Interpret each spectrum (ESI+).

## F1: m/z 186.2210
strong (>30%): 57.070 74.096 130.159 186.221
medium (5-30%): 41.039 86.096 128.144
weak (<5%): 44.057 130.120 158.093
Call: Composition C12H28N+; not identified further. Likely class: Organonitrogen compounds.
Peak assignments: m/z 41.039 C3H5+ | m/z 57.070 C4H9+ | m/z 74.096 C4H12N+ | m/z 86.096 C5H12N+ | m/z 128.144 C8H18N+ loss of C4H10 | m/z 130.159 C8H20N+ loss of C4H8 | m/z 186.221 precursor

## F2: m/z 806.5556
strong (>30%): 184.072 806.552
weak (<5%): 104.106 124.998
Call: Composition C42H81NO11P+; not identified further. Likely class: Glycerophospholipids.
Peak assignments: m/z 104.106 C5H14NO+ | m/z 184.072 C5H15NO4P+ | m/z 806.552 precursor

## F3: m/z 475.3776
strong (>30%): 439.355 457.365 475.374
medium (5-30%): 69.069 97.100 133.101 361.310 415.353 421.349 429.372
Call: Composition C30H51O4+; not identified further.
Peak assignments: m/z 69.069 C5H9+ | m/z 97.100 C7H13+ | m/z 133.101 C10H13+ | m/z 361.310 C24H41O2+ | m/z 421.349 C30H45O+ loss of 3 H2O | m/z 429.372 C29H49O2+ loss of CH2O2 | m/z 439.355 C30H47O2+ loss of 2 H2O | m/z 457.365 C30H49O3+ loss of H2O | m/z 475.374 precursor

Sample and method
Species: Homo sapiens
Mass spectrometer: 6545 Q-TOF LC/MS
Dataset: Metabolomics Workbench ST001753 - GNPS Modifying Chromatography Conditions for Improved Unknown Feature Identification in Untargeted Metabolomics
